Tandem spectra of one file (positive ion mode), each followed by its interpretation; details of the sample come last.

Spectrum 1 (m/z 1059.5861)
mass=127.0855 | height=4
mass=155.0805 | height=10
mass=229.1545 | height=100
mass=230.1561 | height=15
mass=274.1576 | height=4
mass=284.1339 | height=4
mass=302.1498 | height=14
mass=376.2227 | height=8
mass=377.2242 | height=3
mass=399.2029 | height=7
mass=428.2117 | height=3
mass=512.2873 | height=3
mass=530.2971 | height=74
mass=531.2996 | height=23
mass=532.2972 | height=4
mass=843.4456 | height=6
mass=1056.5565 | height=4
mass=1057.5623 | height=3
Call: Composition C54H79N10O12+; not identified further. Likely class: Polypeptides. Estimated probability 0.98. Retention 3.8 min.

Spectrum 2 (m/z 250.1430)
mass=77.0399 | height=8 | ion=C6H5+
mass=82.0493 | height=7
mass=91.0567 | height=10
mass=95.0634 | height=10
mass=103.0540 | height=20 | ion=C8H7+
mass=110.0704 | height=18
mass=118.0607 | height=7
mass=120.0811 | height=100 | ion=C8H10N+
mass=121.0833 | height=19
mass=132.9657 | height=6
mass=158.0967 | height=6 | ion=C11H12N+
mass=160.1277 | height=7
mass=166.0852 | height=7 | ion=C9H12NO2+
mass=183.0517 | height=7
mass=193.0879 | height=6 | ion=C11H13O3+
mass=202.1255 | height=7
mass=220.0807 | height=6
mass=234.1098 | height=6
Call: Composition C14H20NO3+; not identified further. Likely class: Carboxylic acids and derivatives. Estimated probability 0.97. Retention 4.4 min.

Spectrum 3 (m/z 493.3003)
mass=86.0956 | height=12 | ion=C5H12N+
mass=101.0711 | height=6 | ion=C4H9N2O+
mass=110.0732 | height=4
mass=120.0791 | height=6 | ion=C8H10N+
mass=129.1032 | height=3
mass=142.1239 | height=7 | ion=C8H16NO+
mass=143.1207 | height=5
mass=159.0554 | height=3
mass=166.0874 | height=6 | ion=C9H12NO2+
mass=187.1438 | height=100 | ion=C9H19N2O2+
mass=188.1457 | height=6
mass=199.1794 | height=8 | ion=C11H23N2O+
mass=215.1389 | height=39 | ion=C10H19N2O3+
mass=216.1397 | height=10
mass=229.1527 | height=4
mass=279.1690 | height=11
mass=280.1747 | height=3
mass=328.2241 | height=3
Call: C25H41N4O6+; most likely C25H40N4O6 as [M+H]+. No structure assigned. Estimated probability 0.96. Retention 4.5 min.
Possible structures for C25H40N4O6 [M+H]+ (probability): CC(C)CC(NC(=O)C(CC(C)C)NC(=O)C(N)C(C)O)C(=O)NC(Cc1ccccc1)C(=O)O (in silico), p=0.06 | CCC(C)C(NC(=O)C(N)C(C)O)C(=O)NC(CC(C)C)C(=O)NC(Cc1ccccc1)C(=O)O (in silico), p=0.04 | none of these, p=0.90

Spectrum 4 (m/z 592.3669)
mass=86.0958 | height=9 | ion=C5H12N+
mass=101.0692 | height=8
mass=120.0811 | height=32 | ion=C8H10N+
mass=187.1441 | height=100 | ion=C9H19N2O2+
mass=188.1478 | height=8
mass=203.1044 | height=7 | ion=C8H15N2O4+
mass=215.1380 | height=73 | ion=C10H19N2O3+
mass=216.1416 | height=16
mass=233.1656 | height=41 | ion=C14H21N2O+
mass=261.1587 | height=20
mass=262.1623 | height=9
mass=265.1535 | height=30
mass=266.1567 | height=11
mass=328.2211 | height=39
mass=329.2308 | height=9
mass=378.2391 | height=13
mass=475.2979 | height=9
mass=592.3669 | height=12 | ion=C30H50N5O7+ (precursor)
Call: C30H50N5O7+; most likely C30H49N5O7 as [M+H]+. No structure assigned. Estimated probability 0.97. Retention 4.8 min.

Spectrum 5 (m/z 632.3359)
mass=85.1011 | height=4 | ion=C6H13+
mass=97.1033 | height=5
mass=98.9852 | height=4
mass=109.1002 | height=5 | ion=C8H13+
mass=115.0371 | height=4
mass=144.0675 | height=6 | ion=C6H10NO3+
mass=151.1491 | height=5 | ion=C11H19+
mass=162.0744 | height=48 | ion=C6H12NO4+
mass=173.0177 | height=5
mass=225.2087 | height=4
mass=243.2290 | height=4
mass=295.9542 | height=4
mass=299.2570 | height=100 | ion=C18H35O3+
mass=300.2603 | height=31
mass=301.2674 | height=5
mass=302.2866 | height=5 | ion=C21H36N+
mass=334.0898 | height=4
mass=435.2550 | height=5
Call: C27H55NO13P+; most likely C27H54NO13P as [M+H]+. No structure assigned. Estimated probability 0.92. Retention 5.8 min.

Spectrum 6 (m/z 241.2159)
mass=79.0533 | height=18 | ion=C6H7+
mass=81.0696 | height=25 | ion=C6H9+
mass=83.0860 | height=23 | ion=C6H11+
mass=91.0549 | height=24 | ion=C7H7+
mass=93.0716 | height=38 | ion=C7H9+
mass=95.0866 | height=28 | ion=C7H11+
mass=97.0641 | height=44 | ion=C6H9O+
mass=97.1008 | height=18 | ion=C7H13+
mass=107.0858 | height=100 | ion=C8H11+
mass=109.1012 | height=33 | ion=C8H13+
mass=111.0816 | height=17 | ion=C7H11O+
mass=121.1005 | height=53 | ion=C9H13+
mass=123.1200 | height=23
mass=125.0933 | height=26
mass=135.1157 | height=42
mass=139.1108 | height=29 | ion=C9H15O+
mass=149.1326 | height=28
mass=153.1266 | height=30 | ion=C10H17O+
Call: Composition C15H29O2+; not identified further. Estimated probability 1.00. Retention 6.1 min.

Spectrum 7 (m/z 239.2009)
mass=91.0551 | height=35 | ion=C7H7+
mass=93.0682 | height=33 | ion=C7H9+
mass=95.0856 | height=94 | ion=C7H11+
mass=97.0627 | height=24
mass=105.0710 | height=53 | ion=C8H9+
mass=107.0853 | height=42 | ion=C8H11+
mass=109.0635 | height=19 | ion=C7H9O+
mass=109.1009 | height=100 | ion=C8H13+
mass=111.1142 | height=23
mass=119.0845 | height=56 | ion=C9H11+
mass=121.1000 | height=43 | ion=C9H13+
mass=123.1157 | height=26 | ion=C9H15+
mass=124.1178 | height=21
mass=133.1020 | height=33
mass=134.1012 | height=25
mass=147.1182 | height=50
mass=177.1627 | height=23 | ion=C13H21+
mass=203.1828 | height=23
Call: Composition C15H27O2+; not identified further. Estimated probability 0.98. Retention 6.2 min.
Possible structures for C15H26O2 [M+H]+ (probability): 1beta,6alpha-dihydroxy-4(14)-eudesmene, C=C1CCC(O)C2(C)CCC(C(C)C)C(O)C12, p=0.17 | none of these, p=0.83

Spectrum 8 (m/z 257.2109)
mass=81.0709 | height=36 | ion=C6H9+
mass=83.0851 | height=23 | ion=C6H11+
mass=91.0536 | height=22 | ion=C7H7+
mass=93.0708 | height=28 | ion=C7H9+
mass=95.0851 | height=93 | ion=C7H11+
mass=96.0907 | height=30
mass=97.0997 | height=25 | ion=C7H13+
mass=105.0700 | height=48 | ion=C8H9+
mass=107.0858 | height=43 | ion=C8H11+
mass=109.1003 | height=100 | ion=C8H13+
mass=119.0840 | height=32 | ion=C9H11+
mass=121.1014 | height=39 | ion=C9H13+
mass=123.1167 | height=44 | ion=C9H15+
mass=124.1187 | height=28
mass=133.1012 | height=42 | ion=C10H13+
mass=137.1338 | height=27 | ion=C10H17+
mass=147.1171 | height=48
mass=161.1300 | height=22
Call: Composition C15H29O3+; not identified further. Estimated probability 0.94. Retention 6.2 min.

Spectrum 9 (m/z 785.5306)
mass=176.9958 | height=3
mass=195.0028 | height=100 | ion=C3H9NaO6P+
mass=196.0100 | height=3
mass=591.5361 | height=12
mass=592.5363 | height=6
mass=593.5303 | height=3
mass=613.5240 | height=3
mass=614.5259 | height=3
mass=632.5134 | height=2
mass=785.5260 | height=11 | ion=C41H79NaO10P+ (precursor)
Call: Best ion formula, uncertain: C41H79NaO10P+. Retention 14.0 min.

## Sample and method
Source given for the study: environmental samples
MS platform: maXis
Study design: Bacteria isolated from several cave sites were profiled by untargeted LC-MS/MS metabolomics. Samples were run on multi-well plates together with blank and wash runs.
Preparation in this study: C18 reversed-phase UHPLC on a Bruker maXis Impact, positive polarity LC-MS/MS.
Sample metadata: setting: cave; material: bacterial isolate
Study: Cave Bacteria Metabolic Profiling
MassIVE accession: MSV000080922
